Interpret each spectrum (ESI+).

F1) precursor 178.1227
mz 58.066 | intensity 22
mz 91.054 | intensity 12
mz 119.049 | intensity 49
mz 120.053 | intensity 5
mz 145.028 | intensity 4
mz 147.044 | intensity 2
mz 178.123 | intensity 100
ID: The ion is C11H16NO+. Confidence 1.00. Eluted at 211 s.
Peak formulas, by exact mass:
178.123: precursor
119.049: C8H7O+
91.054: C7H7+
58.066: C3H8N+
Candidates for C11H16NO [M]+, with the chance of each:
(3-formylphenyl)methyl-trimethylazanium, C[N+](C)(C)Cc1cccc(C=O)c1: 34%
(2-formylphenyl)methyl-trimethylazanium, C[N+](C)(C)Cc1ccccc1C=O: 27%
trimethyl(phenacyl)azanium, C[N+](C)(C)CC(=O)c1ccccc1: 16%
(4-formylphenyl)methyl-trimethylazanium, C[N+](C)(C)Cc1ccc(C=O)cc1: 4%
other: 19%

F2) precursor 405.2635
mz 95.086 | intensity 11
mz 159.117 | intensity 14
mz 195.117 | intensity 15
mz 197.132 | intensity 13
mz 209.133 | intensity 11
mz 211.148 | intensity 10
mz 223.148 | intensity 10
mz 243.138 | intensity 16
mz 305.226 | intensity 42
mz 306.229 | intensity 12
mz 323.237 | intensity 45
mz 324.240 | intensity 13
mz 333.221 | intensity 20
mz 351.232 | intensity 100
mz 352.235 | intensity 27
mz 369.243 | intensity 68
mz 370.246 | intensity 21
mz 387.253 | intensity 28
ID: C24H36O5, seen as [M+H]+. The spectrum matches 3a-7,12-diketo-cholanic-acid, C1(O)CCC2(C)C(CC(=O)C3C2CC(=O)C2(C)C(C(C)CCC(=O)O)CCC32)C1 (MSI level 2). Eluted at 224 s.
Peak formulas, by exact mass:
387.253: C24H35O4+
369.243: C24H33O3+
351.232: C24H31O2+
333.221: C24H29O+
323.237: C23H31O+
305.226: C23H29+
243.138: C16H19O2+
211.148: C16H19+
209.133: C16H17+
197.132: C15H17+
195.117: C15H15+
159.117: C12H15+

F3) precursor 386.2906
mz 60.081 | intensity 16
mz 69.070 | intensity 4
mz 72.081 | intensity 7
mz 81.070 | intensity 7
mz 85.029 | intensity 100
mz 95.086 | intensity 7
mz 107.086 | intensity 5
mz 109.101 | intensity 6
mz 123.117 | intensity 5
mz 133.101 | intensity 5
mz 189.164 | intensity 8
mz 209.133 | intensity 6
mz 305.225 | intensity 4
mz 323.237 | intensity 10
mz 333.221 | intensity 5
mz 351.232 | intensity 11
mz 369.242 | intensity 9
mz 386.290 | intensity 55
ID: acylcarnitine; CAR 14:1;O; C21H39NO5; [M+H]+. Eluted at 228 s.
Peak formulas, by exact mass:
386.290: precursor
209.133: C16H17+
189.164: C14H21+
133.101: C10H13+
123.117: C9H15+
109.101: C8H13+
107.086: C8H11+
95.086: C7H11+
85.029: C4H5O2+
81.070: C6H9+
72.081: C4H10N+
69.070: C5H9+
60.081: C3H10N+

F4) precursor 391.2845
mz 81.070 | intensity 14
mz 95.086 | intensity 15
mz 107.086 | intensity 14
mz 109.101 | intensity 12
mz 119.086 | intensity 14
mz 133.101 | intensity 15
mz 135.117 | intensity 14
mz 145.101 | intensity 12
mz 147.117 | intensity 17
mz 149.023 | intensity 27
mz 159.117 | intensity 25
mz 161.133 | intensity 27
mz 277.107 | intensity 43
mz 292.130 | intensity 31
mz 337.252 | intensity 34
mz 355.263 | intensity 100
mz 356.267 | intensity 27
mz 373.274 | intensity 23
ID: The ion is C24H39O4+. Class: Steroids and steroid derivatives. Confidence 1.00. Eluted at 234 s.
Peak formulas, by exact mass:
373.274: C24H37O3+
355.263: C24H35O2+
337.252: C24H33O+
161.133: C12H17+
159.117: C12H15+
149.023: C8H5O3+
147.117: C11H15+
145.101: C11H13+
135.117: C10H15+
133.101: C10H13+
119.086: C9H11+
109.101: C8H13+
107.086: C8H11+
95.086: C7H11+
81.070: C6H9+
Candidates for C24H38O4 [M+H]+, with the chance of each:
3beta,6beta-Dihydroxychol-4-en-24-oic Acid, CC(CCC(=O)O)C1CCC2C3CC(O)C4=CC(O)CCC4(C)C3CCC12C: 7%
3beta,7beta-Dihydroxychol-5-en-24-oic Acid, CC(CCC(=O)O)C1CCC2C3C(O)C=C4CC(O)CCC4(C)C3CCC12C: 6%
other: 87%

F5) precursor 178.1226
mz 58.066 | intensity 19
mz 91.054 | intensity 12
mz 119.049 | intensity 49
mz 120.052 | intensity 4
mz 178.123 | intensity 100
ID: The ion is C11H16NO+. Class: Benzene and substituted derivatives. Confidence 1.00. Eluted at 236 s.
Peak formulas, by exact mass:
178.123: precursor
119.049: C8H7O+
91.054: C7H7+
58.066: C3H8N+
Candidates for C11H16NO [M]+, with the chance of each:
(3-formylphenyl)methyl-trimethylazanium, C[N+](C)(C)Cc1cccc(C=O)c1: 34%
(2-formylphenyl)methyl-trimethylazanium, C[N+](C)(C)Cc1ccccc1C=O: 27%
trimethyl(phenacyl)azanium, C[N+](C)(C)CC(=O)c1ccccc1: 16%
(4-formylphenyl)methyl-trimethylazanium, C[N+](C)(C)Cc1ccc(C=O)cc1: 4%
other: 19%

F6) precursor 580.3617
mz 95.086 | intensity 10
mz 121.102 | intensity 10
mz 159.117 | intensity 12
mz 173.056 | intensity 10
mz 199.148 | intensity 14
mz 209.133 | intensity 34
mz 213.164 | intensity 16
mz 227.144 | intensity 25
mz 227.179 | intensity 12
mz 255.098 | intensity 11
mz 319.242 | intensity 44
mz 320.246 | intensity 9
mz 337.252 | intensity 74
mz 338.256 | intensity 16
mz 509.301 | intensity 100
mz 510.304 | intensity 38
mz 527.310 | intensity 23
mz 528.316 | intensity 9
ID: Level 3: related to the [M+H]+ ion of Citrulline-CA, CC(CCC(=O)NC(CCCNC(N)=O)C(=O)O)C1CCC2C3C(O)CC4CC(O)CCC4(C)C3CC(O)C12C, with +O -H2 (+13.9793 Da). Formula C30H49N3O8, [M+H]+. Treat the relationship as a lead only. Eluted at 237 s.
Peak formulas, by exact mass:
509.301: C30H41N2O5+
337.252: C24H33O+
255.098: C11H15N2O5+
227.179: C17H23+
227.144: C16H19O+
213.164: C16H21+
209.133: C16H17+
199.148: C15H19+
173.056: C6H9N2O4+
159.117: C12H15+

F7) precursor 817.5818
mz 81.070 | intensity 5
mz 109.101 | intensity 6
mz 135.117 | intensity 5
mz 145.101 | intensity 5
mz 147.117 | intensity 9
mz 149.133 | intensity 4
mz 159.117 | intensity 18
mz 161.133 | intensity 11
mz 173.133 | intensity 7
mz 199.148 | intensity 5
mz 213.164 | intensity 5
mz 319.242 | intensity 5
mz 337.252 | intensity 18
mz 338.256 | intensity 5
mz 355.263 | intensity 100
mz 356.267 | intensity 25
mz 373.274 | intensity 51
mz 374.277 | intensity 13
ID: The ion is C48H81O10+. Confidence 1.00. Eluted at 237 s.
Peak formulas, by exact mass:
373.274: C24H37O3+
355.263: C24H35O2+
337.252: C24H33O+
319.242: C24H31+
213.164: C16H21+
199.148: C15H19+
173.133: C13H17+
161.133: C12H17+
159.117: C12H15+
149.133: C11H17+
147.117: C11H15+
145.101: C11H13+
135.117: C10H15+
109.101: C8H13+
81.070: C6H9+
Candidates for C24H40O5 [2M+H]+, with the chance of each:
Muricholic acid, CC(CCC(=O)O)C1CCC2C3C(O)C(O)C4CC(O)CCC4(C)C3CCC12C: 30%
other: 70%

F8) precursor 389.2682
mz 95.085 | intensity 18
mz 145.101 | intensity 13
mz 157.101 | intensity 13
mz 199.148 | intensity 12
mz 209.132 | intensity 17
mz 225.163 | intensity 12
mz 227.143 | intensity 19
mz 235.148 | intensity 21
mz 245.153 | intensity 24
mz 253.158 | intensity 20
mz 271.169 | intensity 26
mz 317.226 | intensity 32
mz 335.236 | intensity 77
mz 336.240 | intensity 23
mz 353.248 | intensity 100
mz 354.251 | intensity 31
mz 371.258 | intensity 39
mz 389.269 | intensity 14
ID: The ion is C24H37O4+. May be an in-source fragment. Confidence 1.00. Eluted at 238 s.
Peak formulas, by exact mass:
389.269: precursor
371.258: C24H35O3+
353.248: C24H33O2+
335.236: C24H31O+
317.226: C24H29+
271.169: C18H23O2+
245.153: C16H21O2+
227.143: C16H19O+
225.163: C17H21+
209.132: C16H17+
199.148: C15H19+
157.101: C12H13+
145.101: C11H13+
95.085: C7H11+

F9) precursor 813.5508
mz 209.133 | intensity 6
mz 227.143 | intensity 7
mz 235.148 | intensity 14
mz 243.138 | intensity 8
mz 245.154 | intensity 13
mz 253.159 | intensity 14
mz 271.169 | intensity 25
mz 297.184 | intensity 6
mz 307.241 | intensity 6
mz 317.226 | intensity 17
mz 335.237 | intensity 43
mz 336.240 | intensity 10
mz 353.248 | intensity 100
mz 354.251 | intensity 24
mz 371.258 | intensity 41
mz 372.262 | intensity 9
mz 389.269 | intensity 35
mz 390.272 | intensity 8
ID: The ion is C48H77O10+. Confidence 1.00. Eluted at 239 s.
Peak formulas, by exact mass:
389.269: C24H37O4+
371.258: C24H35O3+
353.248: C24H33O2+
335.237: C24H31O+
317.226: C24H29+
307.241: C23H31+
297.184: C20H25O2+
271.169: C18H23O2+
253.159: C18H21O+
245.154: C16H21O2+
243.138: C16H19O2+
235.148: C18H19+
227.143: C16H19O+
209.133: C16H17+

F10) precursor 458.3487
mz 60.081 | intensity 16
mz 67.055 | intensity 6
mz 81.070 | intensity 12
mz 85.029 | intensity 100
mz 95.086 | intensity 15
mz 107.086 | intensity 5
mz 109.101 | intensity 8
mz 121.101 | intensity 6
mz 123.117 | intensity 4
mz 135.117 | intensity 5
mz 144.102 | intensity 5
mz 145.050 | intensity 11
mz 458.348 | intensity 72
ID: Fragments are those of a acylcarnitine. Mass fits CAR 18:1;O2, C25H47NO6, as [M+H]+. Eluted at 246 s.
Peak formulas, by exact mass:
458.348: precursor
145.050: C6H9O4+
144.102: C7H14NO2+
135.117: C10H15+
123.117: C9H15+
121.101: C9H13+
109.101: C8H13+
107.086: C8H11+
95.086: C7H11+
85.029: C4H5O2+
81.070: C6H9+
67.055: C5H7+
60.081: C3H10N+

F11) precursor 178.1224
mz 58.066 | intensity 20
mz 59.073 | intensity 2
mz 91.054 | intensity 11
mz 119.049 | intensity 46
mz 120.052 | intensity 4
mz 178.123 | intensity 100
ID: The ion is C11H16NO+. Confidence 1.00. Eluted at 247 s.
Peak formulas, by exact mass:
178.123: precursor
119.049: C8H7O+
91.054: C7H7+
58.066: C3H8N+
Candidates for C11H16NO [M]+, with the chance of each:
(3-formylphenyl)methyl-trimethylazanium, C[N+](C)(C)Cc1cccc(C=O)c1: 34%
(2-formylphenyl)methyl-trimethylazanium, C[N+](C)(C)Cc1ccccc1C=O: 27%
trimethyl(phenacyl)azanium, C[N+](C)(C)CC(=O)c1ccccc1: 16%
(4-formylphenyl)methyl-trimethylazanium, C[N+](C)(C)Cc1ccc(C=O)cc1: 4%
other: 19%

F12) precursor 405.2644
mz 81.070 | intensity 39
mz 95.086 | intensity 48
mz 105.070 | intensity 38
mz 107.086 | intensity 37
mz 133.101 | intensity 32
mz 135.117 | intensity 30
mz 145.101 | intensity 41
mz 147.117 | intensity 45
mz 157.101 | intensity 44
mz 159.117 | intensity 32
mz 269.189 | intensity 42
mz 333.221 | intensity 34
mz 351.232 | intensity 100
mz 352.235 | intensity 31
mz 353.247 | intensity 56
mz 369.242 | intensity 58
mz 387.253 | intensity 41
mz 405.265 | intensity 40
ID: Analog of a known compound (COC(=O)CCC(C)C1CCC2C3C(=O)C(O)C4CC(O)CCC4(C)C3CCC12C); mass difference -16.0313, -CH4. Likely C24H36O5, observed as [M+H]+. Treat the relationship as a lead only. Eluted at 253 s.
Peak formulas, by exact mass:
405.265: precursor
387.253: C24H35O4+
369.242: C24H33O3+
351.232: C24H31O2+
159.117: C12H15+
157.101: C12H13+
147.117: C11H15+
145.101: C11H13+
135.117: C10H15+
133.101: C10H13+
107.086: C8H11+
105.070: C8H9+
95.086: C7H11+
81.070: C6H9+

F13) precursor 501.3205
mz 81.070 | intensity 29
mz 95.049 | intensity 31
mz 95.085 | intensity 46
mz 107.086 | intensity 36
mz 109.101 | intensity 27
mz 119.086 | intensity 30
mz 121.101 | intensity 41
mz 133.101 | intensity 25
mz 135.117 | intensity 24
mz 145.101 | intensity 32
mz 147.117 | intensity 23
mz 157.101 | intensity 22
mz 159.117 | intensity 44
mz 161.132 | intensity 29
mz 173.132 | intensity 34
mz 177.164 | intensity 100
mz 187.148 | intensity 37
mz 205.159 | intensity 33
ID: The ion is C30H45O6+. Class: Prenol lipids. Confidence 1.00. Eluted at 254 s.
Peak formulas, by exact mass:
205.159: C14H21O+
187.148: C14H19+
177.164: C13H21+
173.132: C13H17+
161.132: C12H17+
159.117: C12H15+
157.101: C12H13+
147.117: C11H15+
145.101: C11H13+
135.117: C10H15+
133.101: C10H13+
121.101: C9H13+
119.086: C9H11+
109.101: C8H13+
107.086: C8H11+
95.085: C7H11+
95.049: C6H7O+
81.070: C6H9+

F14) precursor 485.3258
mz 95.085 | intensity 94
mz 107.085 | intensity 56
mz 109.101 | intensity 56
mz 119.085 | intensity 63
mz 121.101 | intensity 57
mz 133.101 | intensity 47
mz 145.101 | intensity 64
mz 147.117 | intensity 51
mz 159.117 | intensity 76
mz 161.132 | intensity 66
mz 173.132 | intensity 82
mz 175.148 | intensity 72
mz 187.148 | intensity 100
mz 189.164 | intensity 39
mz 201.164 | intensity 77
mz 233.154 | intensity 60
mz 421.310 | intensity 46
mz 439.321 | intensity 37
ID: Level 3: related to the [M+H-H2O]+ ion of Asiatic Acid, CC1CCC2(C(=O)O)CCC3(C)C(=CCC4C5(C)CC(O)C(O)C(C)(CO)C5CCC43C)C2C1C, with +O -H2 (+13.9793 Da). Ion formula C30H45O5+. Likely change: CH2 oxidized to a carbonyl. Treat the relationship as a lead only. Eluted at 265 s.
Peak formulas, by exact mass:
439.321: C29H43O3+
421.310: C29H41O2+
233.154: C15H21O2+
201.164: C15H21+
189.164: C14H21+
187.148: C14H19+
175.148: C13H19+
173.132: C13H17+
161.132: C12H17+
159.117: C12H15+
147.117: C11H15+
145.101: C11H13+
133.101: C10H13+
121.101: C9H13+
119.085: C9H11+
109.101: C8H13+
107.085: C8H11+
95.085: C7H11+

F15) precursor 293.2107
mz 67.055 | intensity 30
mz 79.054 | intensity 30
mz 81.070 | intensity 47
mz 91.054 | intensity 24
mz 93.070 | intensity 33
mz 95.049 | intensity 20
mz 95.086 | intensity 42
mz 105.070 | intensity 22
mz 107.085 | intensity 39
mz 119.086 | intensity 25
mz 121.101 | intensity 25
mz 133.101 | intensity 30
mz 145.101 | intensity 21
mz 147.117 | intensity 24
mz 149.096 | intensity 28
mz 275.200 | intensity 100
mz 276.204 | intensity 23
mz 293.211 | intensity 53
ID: The ion is C18H29O3+. Confidence 1.00. Eluted at 272 s.
Peak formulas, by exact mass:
293.211: precursor
275.200: C18H27O2+
149.096: C10H13O+
147.117: C11H15+
145.101: C11H13+
133.101: C10H13+
121.101: C9H13+
119.086: C9H11+
107.085: C8H11+
105.070: C8H9+
95.086: C7H11+
95.049: C6H7O+
93.070: C7H9+
91.054: C7H7+
81.070: C6H9+
79.054: C6H7+
67.055: C5H7+

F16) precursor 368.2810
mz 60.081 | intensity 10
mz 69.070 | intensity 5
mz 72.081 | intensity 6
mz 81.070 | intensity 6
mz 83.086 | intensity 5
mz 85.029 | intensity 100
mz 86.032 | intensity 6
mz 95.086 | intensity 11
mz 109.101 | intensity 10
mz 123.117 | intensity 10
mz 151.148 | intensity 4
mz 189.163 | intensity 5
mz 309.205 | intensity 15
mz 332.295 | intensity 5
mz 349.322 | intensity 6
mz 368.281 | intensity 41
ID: CAR 14:2, C21H37NO4, [M+H]+; acylcarnitine by its class-specific fragments. Eluted at 272 s.
Peak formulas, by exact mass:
368.281: precursor
309.205: C18H29O4+
189.163: C14H21+
151.148: C11H19+
123.117: C9H15+
109.101: C8H13+
95.086: C7H11+
85.029: C4H5O2+
83.086: C6H11+
81.070: C6H9+
72.081: C4H10N+
69.070: C5H9+
60.081: C3H10N+

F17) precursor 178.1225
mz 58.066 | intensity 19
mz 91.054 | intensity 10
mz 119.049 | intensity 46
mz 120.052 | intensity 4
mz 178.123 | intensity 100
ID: The ion is C11H16NO+. Class: Benzene and substituted derivatives. Confidence 1.00. Eluted at 272 s.
Peak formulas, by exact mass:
178.123: precursor
119.049: C8H7O+
91.054: C7H7+
58.066: C3H8N+
Candidates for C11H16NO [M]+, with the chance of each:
(3-formylphenyl)methyl-trimethylazanium, C[N+](C)(C)Cc1cccc(C=O)c1: 34%
(2-formylphenyl)methyl-trimethylazanium, C[N+](C)(C)Cc1ccccc1C=O: 27%
trimethyl(phenacyl)azanium, C[N+](C)(C)CC(=O)c1ccccc1: 16%
(4-formylphenyl)methyl-trimethylazanium, C[N+](C)(C)Cc1ccc(C=O)cc1: 4%
other: 19%

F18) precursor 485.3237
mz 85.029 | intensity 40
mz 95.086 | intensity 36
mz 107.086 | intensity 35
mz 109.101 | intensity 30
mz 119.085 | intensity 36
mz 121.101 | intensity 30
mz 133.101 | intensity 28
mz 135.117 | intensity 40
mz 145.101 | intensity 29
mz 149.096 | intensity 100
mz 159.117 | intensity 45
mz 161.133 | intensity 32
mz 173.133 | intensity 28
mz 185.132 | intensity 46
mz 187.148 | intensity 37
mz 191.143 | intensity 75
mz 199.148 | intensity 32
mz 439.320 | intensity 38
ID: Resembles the [M+H-H2O]+ spectrum of Asiatic Acid (CC1CCC2(C(=O)O)CCC3(C)C(=CCC4C5(C)CC(O)C(O)C(C)(CO)C5CCC43C)C2C1C, m/z 471.3469); the precursor differs by +O -H2. Ion formula C30H45O5+. Treat the relationship as a lead only. Eluted at 276 s.
Peak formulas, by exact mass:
439.320: C29H43O3+
199.148: C15H19+
191.143: C13H19O+
187.148: C14H19+
173.133: C13H17+
161.133: C12H17+
159.117: C12H15+
149.096: C10H13O+
145.101: C11H13+
135.117: C10H15+
133.101: C10H13+
121.101: C9H13+
119.085: C9H11+
109.101: C8H13+
107.086: C8H11+
95.086: C7H11+

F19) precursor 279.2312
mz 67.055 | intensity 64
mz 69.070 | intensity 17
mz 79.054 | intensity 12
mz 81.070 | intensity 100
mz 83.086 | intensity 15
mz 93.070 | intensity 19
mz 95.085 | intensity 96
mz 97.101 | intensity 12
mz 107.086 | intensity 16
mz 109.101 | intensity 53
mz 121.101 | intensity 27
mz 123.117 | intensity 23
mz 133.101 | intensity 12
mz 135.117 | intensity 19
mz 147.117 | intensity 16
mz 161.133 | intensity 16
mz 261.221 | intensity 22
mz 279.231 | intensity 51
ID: The ion is C18H31O2+. Confidence 1.00. Eluted at 277 s.
Peak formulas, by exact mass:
279.231: precursor
261.221: C18H29O+
161.133: C12H17+
147.117: C11H15+
135.117: C10H15+
133.101: C10H13+
123.117: C9H15+
121.101: C9H13+
109.101: C8H13+
107.086: C8H11+
97.101: C7H13+
95.085: C7H11+
93.070: C7H9+
83.086: C6H11+
81.070: C6H9+
79.054: C6H7+
69.070: C5H9+
67.055: C5H7+

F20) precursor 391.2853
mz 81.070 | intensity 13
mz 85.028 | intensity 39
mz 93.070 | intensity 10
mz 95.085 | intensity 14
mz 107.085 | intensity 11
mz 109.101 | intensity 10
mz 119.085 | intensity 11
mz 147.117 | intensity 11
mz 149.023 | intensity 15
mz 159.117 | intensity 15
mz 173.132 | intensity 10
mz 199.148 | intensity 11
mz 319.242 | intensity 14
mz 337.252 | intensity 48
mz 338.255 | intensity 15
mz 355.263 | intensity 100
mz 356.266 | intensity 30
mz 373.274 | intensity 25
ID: The ion is C24H39O4+. Confidence 1.00. Eluted at 279 s.
Peak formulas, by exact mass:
373.274: C24H37O3+
355.263: C24H35O2+
337.252: C24H33O+
319.242: C24H31+
199.148: C15H19+
173.132: C13H17+
159.117: C12H15+
149.023: C8H5O3+
147.117: C11H15+
119.085: C9H11+
109.101: C8H13+
107.085: C8H11+
95.085: C7H11+
93.070: C7H9+
85.028: C4H5O2+
81.070: C6H9+

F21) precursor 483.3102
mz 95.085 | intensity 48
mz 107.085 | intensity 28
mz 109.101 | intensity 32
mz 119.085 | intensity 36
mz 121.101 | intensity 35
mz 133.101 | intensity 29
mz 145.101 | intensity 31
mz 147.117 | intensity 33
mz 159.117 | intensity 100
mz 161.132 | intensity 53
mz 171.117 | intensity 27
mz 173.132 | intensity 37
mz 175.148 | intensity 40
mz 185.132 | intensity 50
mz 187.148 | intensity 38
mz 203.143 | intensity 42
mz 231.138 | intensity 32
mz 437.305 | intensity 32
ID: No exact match. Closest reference: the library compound, C#CCOC(=O)C1(C)CCC2(C)CCC3(C)C(=C2C1)CC(=O)C1C2(C)CCC(OC(C)=O)C(C)(C)C2CCC13C ([M+H]+ 551.3731), shifted by -68.0626 (-C5H8). So [M+H]+ of C30H42O5. The formula is firmer than the structure. Eluted at 280 s.
Peak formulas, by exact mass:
203.143: C14H19O+
187.148: C14H19+
185.132: C14H17+
175.148: C13H19+
173.132: C13H17+
171.117: C13H15+
161.132: C12H17+
159.117: C12H15+
147.117: C11H15+
145.101: C11H13+
133.101: C10H13+
121.101: C9H13+
119.085: C9H11+
109.101: C8H13+
107.085: C8H11+
95.085: C7H11+

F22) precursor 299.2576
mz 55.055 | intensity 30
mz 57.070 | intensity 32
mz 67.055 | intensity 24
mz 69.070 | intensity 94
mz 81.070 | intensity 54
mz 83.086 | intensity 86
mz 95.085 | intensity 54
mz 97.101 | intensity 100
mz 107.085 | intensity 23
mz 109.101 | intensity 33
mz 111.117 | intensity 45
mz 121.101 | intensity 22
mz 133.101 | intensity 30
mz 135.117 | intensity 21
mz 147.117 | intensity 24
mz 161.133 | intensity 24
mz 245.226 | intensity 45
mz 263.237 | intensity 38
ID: The ion is C18H35O3+. Confidence 1.00. Eluted at 282 s.
Peak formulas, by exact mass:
263.237: C18H31O+
245.226: C18H29+
161.133: C12H17+
147.117: C11H15+
135.117: C10H15+
133.101: C10H13+
121.101: C9H13+
111.117: C8H15+
109.101: C8H13+
107.085: C8H11+
97.101: C7H13+
95.085: C7H11+
83.086: C6H11+
81.070: C6H9+
69.070: C5H9+
67.055: C5H7+
57.070: C4H9+
55.055: C4H7+

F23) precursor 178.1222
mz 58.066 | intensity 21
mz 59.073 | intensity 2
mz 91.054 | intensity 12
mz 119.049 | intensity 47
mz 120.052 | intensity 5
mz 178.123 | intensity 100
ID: The ion is C11H16NO+. Class: Benzene and substituted derivatives. Confidence 1.00. Eluted at 283 s.
Peak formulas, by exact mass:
178.123: precursor
119.049: C8H7O+
91.054: C7H7+
58.066: C3H8N+
Candidates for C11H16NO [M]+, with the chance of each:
(3-formylphenyl)methyl-trimethylazanium, C[N+](C)(C)Cc1cccc(C=O)c1: 34%
(2-formylphenyl)methyl-trimethylazanium, C[N+](C)(C)Cc1ccccc1C=O: 27%
trimethyl(phenacyl)azanium, C[N+](C)(C)CC(=O)c1ccccc1: 16%
(4-formylphenyl)methyl-trimethylazanium, C[N+](C)(C)Cc1ccc(C=O)cc1: 4%
other: 19%

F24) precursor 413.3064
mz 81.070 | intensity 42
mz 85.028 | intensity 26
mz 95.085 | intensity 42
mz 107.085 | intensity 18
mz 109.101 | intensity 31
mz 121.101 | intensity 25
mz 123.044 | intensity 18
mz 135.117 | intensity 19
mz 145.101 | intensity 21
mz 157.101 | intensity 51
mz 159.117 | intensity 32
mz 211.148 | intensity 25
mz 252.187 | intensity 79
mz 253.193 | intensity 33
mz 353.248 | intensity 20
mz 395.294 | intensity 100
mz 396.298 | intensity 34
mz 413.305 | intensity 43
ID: The ion is C27H41O3+. Confidence 1.00. Eluted at 284 s.
Peak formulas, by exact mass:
413.305: precursor
395.294: C27H39O2+
353.248: C24H33O2+
252.187: C19H24+•
211.148: C16H19+
159.117: C12H15+
157.101: C12H13+
145.101: C11H13+
135.117: C10H15+
123.044: C7H7O2+
121.101: C9H13+
109.101: C8H13+
107.085: C8H11+
95.085: C7H11+
85.028: C4H5O2+
81.070: C6H9+

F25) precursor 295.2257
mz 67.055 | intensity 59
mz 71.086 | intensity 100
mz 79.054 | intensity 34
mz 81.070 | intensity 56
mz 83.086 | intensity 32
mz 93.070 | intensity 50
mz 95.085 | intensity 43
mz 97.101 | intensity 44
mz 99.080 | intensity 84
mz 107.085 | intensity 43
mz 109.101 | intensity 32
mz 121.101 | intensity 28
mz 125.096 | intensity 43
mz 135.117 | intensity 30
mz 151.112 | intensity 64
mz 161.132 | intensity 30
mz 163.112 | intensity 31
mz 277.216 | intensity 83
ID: The ion is C18H31O3+. Confidence 1.00. Eluted at 285 s.
Peak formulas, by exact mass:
277.216: C18H29O2+
163.112: C11H15O+
161.132: C12H17+
151.112: C10H15O+
135.117: C10H15+
125.096: C8H13O+
121.101: C9H13+
109.101: C8H13+
107.085: C8H11+
99.080: C6H11O+
97.101: C7H13+
95.085: C7H11+
93.070: C7H9+
83.086: C6H11+
81.070: C6H9+
79.054: C6H7+
71.086: C5H11+
67.055: C5H7+

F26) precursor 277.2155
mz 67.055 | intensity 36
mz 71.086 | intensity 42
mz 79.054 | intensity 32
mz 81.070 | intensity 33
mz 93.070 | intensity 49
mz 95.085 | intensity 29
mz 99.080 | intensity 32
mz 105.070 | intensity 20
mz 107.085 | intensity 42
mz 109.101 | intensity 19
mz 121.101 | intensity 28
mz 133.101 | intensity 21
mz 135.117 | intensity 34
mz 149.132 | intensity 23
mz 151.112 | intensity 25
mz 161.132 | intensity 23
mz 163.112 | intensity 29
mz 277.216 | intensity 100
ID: The ion is C18H29O2+. Confidence 1.00. Eluted at 286 s.
Peak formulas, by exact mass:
277.216: precursor
163.112: C11H15O+
161.132: C12H17+
151.112: C10H15O+
149.132: C11H17+
135.117: C10H15+
133.101: C10H13+
121.101: C9H13+
109.101: C8H13+
107.085: C8H11+
105.070: C8H9+
99.080: C6H11O+
95.085: C7H11+
93.070: C7H9+
81.070: C6H9+
79.054: C6H7+
71.086: C5H11+
67.055: C5H7+

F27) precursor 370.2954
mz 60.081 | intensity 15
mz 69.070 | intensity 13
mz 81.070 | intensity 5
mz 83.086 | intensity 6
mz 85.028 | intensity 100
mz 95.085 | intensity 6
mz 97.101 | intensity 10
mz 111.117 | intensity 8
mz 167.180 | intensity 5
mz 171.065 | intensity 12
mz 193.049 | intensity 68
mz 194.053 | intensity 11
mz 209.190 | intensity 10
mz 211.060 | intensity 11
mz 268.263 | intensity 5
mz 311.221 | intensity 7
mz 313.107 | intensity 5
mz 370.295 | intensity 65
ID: acylcarnitine; CAR 14:1; C21H39NO4; [M+H]+. The chain is known only by its carbons and double bonds. Eluted at 287 s.
Peak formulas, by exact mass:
370.295: precursor
311.221: C18H31O4+
268.263: C17H34NO+
209.190: C14H25O+
171.065: C8H11O4+
167.180: C12H23+
111.117: C8H15+
97.101: C7H13+
95.085: C7H11+
85.028: C4H5O2+
83.086: C6H11+
81.070: C6H9+
69.070: C5H9+
60.081: C3H10N+

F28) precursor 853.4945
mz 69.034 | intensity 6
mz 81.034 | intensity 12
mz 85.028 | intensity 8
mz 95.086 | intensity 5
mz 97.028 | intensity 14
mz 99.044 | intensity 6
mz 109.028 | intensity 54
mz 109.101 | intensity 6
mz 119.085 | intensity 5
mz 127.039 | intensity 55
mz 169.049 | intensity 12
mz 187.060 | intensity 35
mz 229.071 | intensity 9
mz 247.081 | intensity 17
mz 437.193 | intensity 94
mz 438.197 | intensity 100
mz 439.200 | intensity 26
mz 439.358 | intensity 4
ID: The ion is C45H73O15+. Confidence 0.90. Eluted at 289 s.
Peak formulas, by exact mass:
439.358: C30H47O2+
438.197: C33H26O+•
437.193: C26H29O6+
247.081: C10H15O7+
229.071: C10H13O6+
187.060: C8H11O5+
169.049: C8H9O4+
127.039: C6H7O3+
119.085: C9H11+
109.101: C8H13+
109.028: C6H5O2+
99.044: C5H7O2+
97.028: C5H5O2+
95.086: C7H11+
85.028: C4H5O2+
81.034: C5H5O+
69.034: C4H5O+

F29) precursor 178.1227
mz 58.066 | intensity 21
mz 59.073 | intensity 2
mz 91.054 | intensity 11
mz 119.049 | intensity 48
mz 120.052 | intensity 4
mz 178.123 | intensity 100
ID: The ion is C11H16NO+. Confidence 1.00. Eluted at 294 s.
Peak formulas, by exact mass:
178.123: precursor
119.049: C8H7O+
91.054: C7H7+
58.066: C3H8N+
Candidates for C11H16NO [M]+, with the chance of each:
(3-formylphenyl)methyl-trimethylazanium, C[N+](C)(C)Cc1cccc(C=O)c1: 34%
(2-formylphenyl)methyl-trimethylazanium, C[N+](C)(C)Cc1ccccc1C=O: 27%
trimethyl(phenacyl)azanium, C[N+](C)(C)CC(=O)c1ccccc1: 16%
(4-formylphenyl)methyl-trimethylazanium, C[N+](C)(C)Cc1ccc(C=O)cc1: 4%
other: 19%

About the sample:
Species: Mus musculus
MS platform: Q Exactive
Study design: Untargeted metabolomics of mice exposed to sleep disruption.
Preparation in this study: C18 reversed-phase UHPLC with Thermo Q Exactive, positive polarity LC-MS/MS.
Strain: C57BL/6N
Method: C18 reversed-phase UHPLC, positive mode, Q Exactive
Treatment: sleep disruption (group not specified)
Data set: ONR MouseStudy
Keywords: Sleep disruption
